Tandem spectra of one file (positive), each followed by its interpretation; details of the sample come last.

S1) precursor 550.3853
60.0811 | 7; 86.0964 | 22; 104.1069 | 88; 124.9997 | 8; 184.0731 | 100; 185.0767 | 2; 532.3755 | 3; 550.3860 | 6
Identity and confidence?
Fragments are those of a lysophosphatidylcholine. Mass fits LPC 20:1, C28H56NO7P, as [M+H]+. Eluted at 6.9 min.
Peak formulas, by exact mass: m/z 60.0811 C3H10N+; m/z 86.0964 C5H12N+; m/z 104.1069 C5H14NO+; m/z 124.9997 C2H6O4P+; m/z 184.0731 C5H15NO4P+; m/z 550.3860 precursor

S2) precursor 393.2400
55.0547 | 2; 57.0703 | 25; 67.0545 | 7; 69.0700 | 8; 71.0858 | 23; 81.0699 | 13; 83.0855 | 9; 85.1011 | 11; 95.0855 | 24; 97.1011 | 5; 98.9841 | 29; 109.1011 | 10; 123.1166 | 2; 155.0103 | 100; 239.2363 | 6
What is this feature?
Ion formula C19H38O6P+; adduct and structure open. Class: Glycerophospholipids. Eluted at 7.1 min.
Structure candidates for C19H37O6P [M+H]+, most likely first: CPA(16:0/0:0), CCCCCCCCCCCCCCCC(=O)OCC1COP(=O)(O)O1: 0.30; none of these: 0.70
Peak formulas, by exact mass: m/z 57.0703 C4H9+; m/z 67.0545 C5H7+; m/z 69.0700 C5H9+; m/z 71.0858 C5H11+; m/z 81.0699 C6H9+; m/z 83.0855 C6H11+; m/z 85.1011 C6H13+; m/z 95.0855 C7H11+; m/z 97.1011 C7H13+; m/z 98.9841 H4O4P+; m/z 109.1011 C8H13+; m/z 155.0103 C3H8O5P+; m/z 239.2363 C16H31O+ (loss of C3H7O5P)

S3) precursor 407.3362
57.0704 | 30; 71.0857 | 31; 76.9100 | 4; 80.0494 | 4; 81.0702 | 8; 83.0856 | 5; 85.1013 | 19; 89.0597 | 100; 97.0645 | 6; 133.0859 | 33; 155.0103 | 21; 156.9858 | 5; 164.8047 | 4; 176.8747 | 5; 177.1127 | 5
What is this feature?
C22H46O6, [M+H]+: Laureth-5 or an isomer (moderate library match). CCCCCCCCCCCCOCCOCCOCCOCCOCCO Chain isomers are possible. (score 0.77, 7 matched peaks). Eluted at 7.1 min.
Peak formulas, by exact mass: m/z 57.0704 C4H9+; m/z 71.0857 C5H11+; m/z 83.0856 C6H11+; m/z 85.1013 C6H13+

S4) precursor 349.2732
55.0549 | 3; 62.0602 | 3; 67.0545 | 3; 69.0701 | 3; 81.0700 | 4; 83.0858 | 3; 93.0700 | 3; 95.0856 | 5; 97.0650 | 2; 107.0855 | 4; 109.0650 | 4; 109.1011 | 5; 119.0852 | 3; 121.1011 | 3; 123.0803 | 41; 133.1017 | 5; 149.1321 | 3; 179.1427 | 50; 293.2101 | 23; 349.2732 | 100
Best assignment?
Ion formula C22H37O3+; adduct and structure open. Eluted at 7.0 min.
Peak formulas, by exact mass: m/z 55.0549 C4H7+; m/z 67.0545 C5H7+; m/z 69.0701 C5H9+; m/z 81.0700 C6H9+; m/z 83.0858 C6H11+; m/z 93.0700 C7H9+; m/z 95.0856 C7H11+; m/z 97.0650 C6H9O+; m/z 107.0855 C8H11+; m/z 109.0650 C7H9O+; m/z 109.1011 C8H13+; m/z 119.0852 C9H11+; m/z 121.1011 C9H13+; m/z 123.0803 C8H11O+; m/z 133.1017 C10H13+; m/z 149.1321 C11H17+; m/z 179.1427 C12H19O+ (loss of C10H18O2); m/z 293.2101 C18H29O3+ (loss of C4H8); m/z 349.2732 precursor

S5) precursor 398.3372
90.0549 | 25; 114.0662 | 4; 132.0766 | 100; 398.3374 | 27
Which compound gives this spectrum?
Likely formula C22H43N3O3 ([M+H]+, ion C22H44N3O3+). Eluted at 7.2 min.
Structure candidates for C22H43N3O3 [M+H]+, most likely first: 2-[methyl-(N-octadecanoylcarbamimidoyl)amino]acetic acid, CCCCCCCCCCCCCCCCCC(=O)NC(=N)N(C)CC(=O)O: 0.10; none of these: 0.90
Peak formulas, by exact mass: m/z 90.0549 C3H8NO2+; m/z 132.0766 C4H10N3O2+; m/z 398.3374 precursor

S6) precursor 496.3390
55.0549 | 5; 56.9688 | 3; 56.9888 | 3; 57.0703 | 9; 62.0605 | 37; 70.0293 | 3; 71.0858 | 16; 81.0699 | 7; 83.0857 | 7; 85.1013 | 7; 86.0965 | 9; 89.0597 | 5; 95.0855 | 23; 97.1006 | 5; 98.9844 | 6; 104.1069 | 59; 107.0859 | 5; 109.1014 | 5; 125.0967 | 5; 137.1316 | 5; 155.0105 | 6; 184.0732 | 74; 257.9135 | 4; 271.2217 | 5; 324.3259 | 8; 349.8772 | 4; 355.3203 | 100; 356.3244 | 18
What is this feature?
Ion formula C24H51NO7P+; adduct and structure open. Eluted at 7.1 min.
Peak formulas, by exact mass: m/z 55.0549 C4H7+; m/z 57.0703 C4H9+; m/z 62.0605 C2H8NO+; m/z 71.0858 C5H11+; m/z 81.0699 C6H9+; m/z 83.0857 C6H11+; m/z 85.1013 C6H13+; m/z 86.0965 C5H12N+; m/z 95.0855 C7H11+; m/z 97.1006 C7H13+; m/z 98.9844 H4O4P+; m/z 104.1069 C5H14NO+; m/z 107.0859 C8H11+; m/z 109.1014 C8H13+; m/z 125.0967 C8H13O+; m/z 137.1316 C10H17+; m/z 155.0105 C3H8O5P+; m/z 184.0732 C5H15NO4P+; m/z 324.3259 C21H42NO+ (loss of C3H9O6P); m/z 355.3203 C22H43O3+ (loss of C2H8NO4P)

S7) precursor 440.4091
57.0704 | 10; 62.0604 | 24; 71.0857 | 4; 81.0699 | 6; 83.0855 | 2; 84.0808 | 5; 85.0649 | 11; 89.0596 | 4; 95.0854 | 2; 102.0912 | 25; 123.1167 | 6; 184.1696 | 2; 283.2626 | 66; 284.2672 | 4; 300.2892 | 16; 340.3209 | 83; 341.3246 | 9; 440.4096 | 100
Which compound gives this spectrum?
Likely formula C27H53NO3 ([M+H]+, ion C27H54NO3+). Class: Fatty Acyls. Eluted at 7.0 min.
Structure candidates for C27H53NO3 [M+H]+, most likely first: CCCCCCCCCCCCCCCC(=O)OCCN1C(C)(C)CC(O)CC1(C)C (in silico): 0.20; none of these: 0.80
Peak formulas, by exact mass: m/z 57.0704 C4H9+; m/z 62.0604 C2H8NO+; m/z 71.0857 C5H11+; m/z 81.0699 C6H9+; m/z 84.0808 C5H10N+; m/z 85.0649 C5H9O+; m/z 102.0912 C5H12NO+; m/z 123.1167 C9H15+; m/z 283.2626 C18H35O2+ (loss of C9H19NO); m/z 300.2892 C18H38NO2+ (loss of C9H16O); m/z 340.3209 C21H42NO2+ (loss of C6H12O); m/z 440.4096 precursor

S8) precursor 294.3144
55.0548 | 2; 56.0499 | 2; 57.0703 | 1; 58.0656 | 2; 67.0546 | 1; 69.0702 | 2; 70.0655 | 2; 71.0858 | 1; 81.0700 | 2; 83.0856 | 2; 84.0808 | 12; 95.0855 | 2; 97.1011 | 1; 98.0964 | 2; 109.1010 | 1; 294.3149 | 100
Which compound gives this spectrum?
Best ion formula, uncertain: C20H40N+. Eluted at 7.0 min.
Peak formulas, by exact mass: m/z 55.0548 C4H7+; m/z 56.0499 C3H6N+; m/z 57.0703 C4H9+; m/z 58.0656 C3H8N+; m/z 67.0546 C5H7+; m/z 69.0702 C5H9+; m/z 70.0655 C4H8N+; m/z 71.0858 C5H11+; m/z 81.0700 C6H9+; m/z 83.0856 C6H11+; m/z 84.0808 C5H10N+; m/z 95.0855 C7H11+ (loss of C13H29N); m/z 97.1011 C7H13+ (loss of C13H27N); m/z 98.0964 C6H12N+ (loss of C14H28); m/z 109.1010 C8H13+ (loss of C12H27N); m/z 294.3149 precursor

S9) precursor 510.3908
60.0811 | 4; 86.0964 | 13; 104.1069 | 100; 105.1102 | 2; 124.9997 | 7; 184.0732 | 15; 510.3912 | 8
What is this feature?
LPC O-18:0, C26H56NO6P, [M+H]+ (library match). Eluted at 7.0 min.
Peak formulas, by exact mass: m/z 60.0811 C3H10N+; m/z 86.0964 C5H12N+; m/z 104.1069 C5H14NO+; m/z 124.9997 C2H6O4P+; m/z 184.0732 C5H15NO4P+; m/z 510.3912 precursor

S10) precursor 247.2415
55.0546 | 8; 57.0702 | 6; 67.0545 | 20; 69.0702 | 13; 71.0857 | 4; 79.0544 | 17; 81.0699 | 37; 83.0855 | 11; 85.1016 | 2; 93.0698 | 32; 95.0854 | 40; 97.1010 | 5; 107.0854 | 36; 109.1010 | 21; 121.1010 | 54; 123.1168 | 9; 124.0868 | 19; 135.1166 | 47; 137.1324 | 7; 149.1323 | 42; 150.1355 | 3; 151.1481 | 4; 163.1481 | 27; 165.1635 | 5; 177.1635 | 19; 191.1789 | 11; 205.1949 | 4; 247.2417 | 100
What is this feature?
Ion formula C18H31+; adduct and structure open. Eluted at 7.0 min.
Peak formulas, by exact mass: m/z 55.0546 C4H7+ (loss of C14H24); m/z 57.0702 C4H9+ (loss of C14H22); m/z 67.0545 C5H7+ (loss of C13H24); m/z 69.0702 C5H9+ (loss of C13H22); m/z 71.0857 C5H11+ (loss of C13H20); m/z 79.0544 C6H7+ (loss of C12H24); m/z 81.0699 C6H9+ (loss of C12H22); m/z 83.0855 C6H11+ (loss of C12H20); m/z 85.1016 C6H13+ (loss of C12H18); m/z 93.0698 C7H9+ (loss of C11H22); m/z 95.0854 C7H11+ (loss of C11H20); m/z 97.1010 C7H13+ (loss of C11H18); m/z 107.0854 C8H11+ (loss of C10H20); m/z 109.1010 C8H13+ (loss of C10H18); m/z 121.1010 C9H13+ (loss of C9H18); m/z 123.1168 C9H15+ (loss of C9H16); m/z 135.1166 C10H15+ (loss of C8H16); m/z 137.1324 C10H17+ (loss of C8H14); m/z 149.1323 C11H17+ (loss of C7H14); m/z 151.1481 C11H19+ (loss of C7H12); m/z 163.1481 C12H19+ (loss of C6H12); m/z 165.1635 C12H21+ (loss of C6H10); m/z 177.1635 C13H21+ (loss of C5H10); m/z 191.1789 C14H23+ (loss of C4H8); m/z 205.1949 C15H25+ (loss of C3H6); m/z 247.2417 precursor

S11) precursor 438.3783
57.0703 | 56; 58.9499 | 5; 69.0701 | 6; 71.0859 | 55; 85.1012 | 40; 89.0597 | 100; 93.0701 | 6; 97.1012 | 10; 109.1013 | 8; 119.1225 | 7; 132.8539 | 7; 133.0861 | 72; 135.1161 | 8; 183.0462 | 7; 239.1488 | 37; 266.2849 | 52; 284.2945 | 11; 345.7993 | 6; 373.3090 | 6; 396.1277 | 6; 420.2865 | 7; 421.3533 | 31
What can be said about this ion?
Likely formula C23H48O6 ([M+NH4]+, ion C23H52NO6+). Eluted at 7.1 min.
Structure candidates for C23H48O6 [M+NH4]+, most likely first: 2-[2-[2-[2-(2-tridecoxyethoxy)ethoxy]ethoxy]ethoxy]ethanol, CCCCCCCCCCCCCOCCOCCOCCOCCOCCO: 0.30; none of these: 0.70
Peak formulas, by exact mass: m/z 57.0703 C4H9+; m/z 69.0701 C5H9+; m/z 71.0859 C5H11+; m/z 85.1012 C6H13+; m/z 93.0701 C7H9+; m/z 97.1012 C7H13+; m/z 109.1013 C8H13+; m/z 135.1161 C10H15+; m/z 239.1488 C10H23O6+ (loss of C13H29N); m/z 421.3533 C23H49O6+ (loss of NH3)

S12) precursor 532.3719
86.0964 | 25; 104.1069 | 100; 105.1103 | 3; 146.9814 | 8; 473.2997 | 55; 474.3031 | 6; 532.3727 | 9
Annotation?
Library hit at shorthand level: LPC O-18:0 | C26H56NO6P | [M+Na]+. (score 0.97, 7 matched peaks). Eluted at 7.0 min.
Peak formulas, by exact mass: m/z 86.0964 C5H12N+; m/z 104.1069 C5H14NO+; m/z 146.9814 C2H5NaO4P+; m/z 473.2997 C23H47NaO6P+ (loss of C3H9N); m/z 532.3727 precursor

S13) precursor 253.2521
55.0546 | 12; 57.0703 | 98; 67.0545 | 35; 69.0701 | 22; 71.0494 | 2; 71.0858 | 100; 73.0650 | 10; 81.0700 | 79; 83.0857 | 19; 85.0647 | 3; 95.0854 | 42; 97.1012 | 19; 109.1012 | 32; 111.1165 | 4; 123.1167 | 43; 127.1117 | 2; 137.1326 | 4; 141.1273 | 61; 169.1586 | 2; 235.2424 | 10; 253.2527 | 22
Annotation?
Ion formula C17H33O+; adduct and structure open. Class: Fatty Acyls. Eluted at 7.2 min.
Peak formulas, by exact mass: m/z 55.0546 C4H7+ (loss of C13H26O); m/z 57.0703 C4H9+ (loss of C13H24O); m/z 67.0545 C5H7+ (loss of C12H26O); m/z 69.0701 C5H9+ (loss of C12H24O); m/z 71.0858 C5H11+ (loss of C12H22O); m/z 73.0650 C4H9O+ (loss of C13H24); m/z 81.0700 C6H9+ (loss of C11H24O); m/z 83.0857 C6H11+ (loss of C11H22O); m/z 95.0854 C7H11+ (loss of C10H22O); m/z 97.1012 C7H13+ (loss of C10H20O); m/z 109.1012 C8H13+ (loss of C9H20O); m/z 123.1167 C9H15+ (loss of C8H18O); m/z 137.1326 C10H17+ (loss of C7H16O); m/z 141.1273 C9H17O+ (loss of C8H16); m/z 235.2424 C17H31+ (loss of H2O); m/z 253.2527 precursor

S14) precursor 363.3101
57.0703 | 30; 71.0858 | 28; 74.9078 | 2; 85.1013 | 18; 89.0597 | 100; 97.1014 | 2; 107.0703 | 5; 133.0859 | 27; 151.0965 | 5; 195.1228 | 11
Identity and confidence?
[M+H]+ of C20H42O5. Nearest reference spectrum 3,6,9,12-Tetraoxatetracosan-1-ol, CCCCCCCCCCCCOCCOCCOCCOCCO; the fit is partial, so an isomer is as likely. Chain isomers are possible. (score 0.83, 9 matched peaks). Eluted at 7.1 min.
Peak formulas, by exact mass: m/z 57.0703 C4H9+; m/z 71.0858 C5H11+; m/z 85.1013 C6H13+; m/z 97.1014 C7H13+; m/z 107.0703 C4H11O3+; m/z 151.0965 C6H15O4+; m/z 195.1228 C8H19O5+ (loss of C12H24)

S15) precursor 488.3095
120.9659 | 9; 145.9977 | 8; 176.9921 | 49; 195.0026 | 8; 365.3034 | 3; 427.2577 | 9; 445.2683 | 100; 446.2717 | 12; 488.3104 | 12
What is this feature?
Ion formula C23H48NNaO6P+; adduct and structure open. Class: Glycerophospholipids. Eluted at 7.0 min.
Peak formulas, by exact mass: m/z 145.9977 C2H6NNaO3P+; m/z 176.9921 C3H7NaO5P+; m/z 195.0026 C3H9NaO6P+; m/z 427.2577 C21H41NaO5P+ (loss of C2H7NO); m/z 445.2683 C21H43NaO6P+ (loss of C2H5N); m/z 488.3104 precursor

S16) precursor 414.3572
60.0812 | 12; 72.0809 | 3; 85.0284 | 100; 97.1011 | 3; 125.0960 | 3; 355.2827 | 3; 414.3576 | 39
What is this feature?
acylcarnitine; CAR 17:0; C24H47NO4; [M+H]+. Eluted at 7.0 min.
Peak formulas, by exact mass: m/z 60.0812 C3H10N+; m/z 85.0284 C4H5O2+; m/z 414.3576 precursor

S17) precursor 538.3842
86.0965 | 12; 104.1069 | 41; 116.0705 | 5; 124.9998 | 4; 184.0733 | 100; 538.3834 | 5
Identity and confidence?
[M+H]+ of LPC 19:0, C27H56NO7P (rule-based lipid annotation). Eluted at 7.0 min.
Peak formulas, by exact mass: m/z 86.0965 C5H12N+; m/z 104.1069 C5H14NO+; m/z 116.0705 C5H10NO2+; m/z 124.9998 C2H6O4P+; m/z 184.0733 C5H15NO4P+; m/z 538.3834 precursor

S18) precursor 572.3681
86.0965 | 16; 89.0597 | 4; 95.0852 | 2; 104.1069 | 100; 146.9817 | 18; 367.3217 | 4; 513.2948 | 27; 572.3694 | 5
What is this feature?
Likely formula C28H56NO7P ([M+Na]+, ion C28H56NNaO7P+). Class: Glycerophospholipids. Eluted at 7.0 min.
Peak formulas, by exact mass: m/z 86.0965 C5H12N+; m/z 104.1069 C5H14NO+; m/z 146.9817 C2H5NaO4P+; m/z 513.2948 C25H47NaO7P+ (loss of C3H9N); m/z 572.3694 precursor

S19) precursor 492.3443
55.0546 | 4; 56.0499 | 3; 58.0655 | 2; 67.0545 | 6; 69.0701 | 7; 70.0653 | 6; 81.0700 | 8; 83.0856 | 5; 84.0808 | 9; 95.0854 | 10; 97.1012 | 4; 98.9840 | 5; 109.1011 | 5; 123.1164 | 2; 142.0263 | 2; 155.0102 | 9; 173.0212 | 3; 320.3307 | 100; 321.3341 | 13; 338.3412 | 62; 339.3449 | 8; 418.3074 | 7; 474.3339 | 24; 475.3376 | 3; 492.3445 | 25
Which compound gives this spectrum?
[M+H]+ of LPE O-20:2, C25H50NO6P. Eluted at 7.1 min.
Peak formulas, by exact mass: m/z 55.0546 C4H7+; m/z 67.0545 C5H7+; m/z 69.0701 C5H9+; m/z 70.0653 C4H8N+; m/z 81.0700 C6H9+; m/z 83.0856 C6H11+; m/z 84.0808 C5H10N+; m/z 95.0854 C7H11+; m/z 97.1012 C7H13+; m/z 98.9840 H4O4P+; m/z 109.1011 C8H13+; m/z 155.0102 C3H8O5P+; m/z 320.3307 C22H42N+ (loss of C3H9O6P); m/z 338.3412 C22H44NO+ (loss of C3H7O5P); m/z 418.3074 C22H45NO4P+ (loss of C3H6O2); m/z 474.3339 C25H49NO5P+ (loss of H2O); m/z 492.3445 precursor

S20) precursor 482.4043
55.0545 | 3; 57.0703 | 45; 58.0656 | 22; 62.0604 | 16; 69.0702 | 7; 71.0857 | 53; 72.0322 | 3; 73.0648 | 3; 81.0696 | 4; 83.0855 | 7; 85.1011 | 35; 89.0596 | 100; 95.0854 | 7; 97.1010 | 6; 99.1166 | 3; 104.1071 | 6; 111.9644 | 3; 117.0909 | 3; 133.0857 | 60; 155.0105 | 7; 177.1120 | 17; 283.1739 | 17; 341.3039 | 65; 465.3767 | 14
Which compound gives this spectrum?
Ion formula C25H56NO7+; adduct and structure open. Class: Organooxygen compounds. Eluted at 7.1 min.
Peak formulas, by exact mass: m/z 57.0703 C4H9+; m/z 69.0702 C5H9+; m/z 71.0857 C5H11+; m/z 81.0696 C6H9+; m/z 83.0855 C6H11+; m/z 85.1011 C6H13+; m/z 95.0854 C7H11+; m/z 97.1010 C7H13+; m/z 283.1739 C12H27O7+ (loss of C13H29N); m/z 465.3767 C25H53O7+ (loss of NH3)

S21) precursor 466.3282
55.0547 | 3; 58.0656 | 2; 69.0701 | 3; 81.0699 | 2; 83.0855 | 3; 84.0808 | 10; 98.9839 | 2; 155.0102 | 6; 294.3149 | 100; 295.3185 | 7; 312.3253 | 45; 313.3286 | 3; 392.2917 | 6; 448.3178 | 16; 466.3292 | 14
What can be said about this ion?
Ion formula C23H49NO6P+; adduct and structure open. Eluted at 7.0 min.
Peak formulas, by exact mass: m/z 84.0808 C5H10N+; m/z 155.0102 C3H8O5P+; m/z 294.3149 C20H40N+ (loss of C3H9O6P); m/z 312.3253 C20H42NO+ (loss of C3H7O5P); m/z 392.2917 C20H43NO4P+ (loss of C3H6O2); m/z 448.3178 C23H47NO5P+ (loss of H2O); m/z 466.3292 precursor

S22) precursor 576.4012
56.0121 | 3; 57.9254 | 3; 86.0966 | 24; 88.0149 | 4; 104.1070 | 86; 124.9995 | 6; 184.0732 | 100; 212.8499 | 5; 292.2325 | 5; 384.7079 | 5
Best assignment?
lysophosphatidylcholine; LPC 22:2; C30H58NO7P; [M+H]+. Double-bond position and branching are not determined. Eluted at 7.2 min.
Peak formulas, by exact mass: m/z 86.0966 C5H12N+; m/z 104.1070 C5H14NO+; m/z 124.9995 C2H6O4P+; m/z 184.0732 C5H15NO4P+

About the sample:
Species: Homo sapiens
Mass spectrometer: Q Exactive
Study design: Human stool metabolomics from healthy adults sampled at baseline and during sleep restriction or sleep loss. Samples were collected at two visits, with repeated injections of each sample. Blanks, wash runs and a standard mix serve as controls.
Preparation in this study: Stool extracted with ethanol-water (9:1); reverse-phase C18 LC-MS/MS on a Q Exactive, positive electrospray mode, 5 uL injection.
Run details: method: C18 reverse phase, positive mode, Q Exactive; time: visit 1; extract: ethanol-water (9:1); treatment: sleep restriction/sleep loss; material: stool
Data set: ONR Primary - Stool
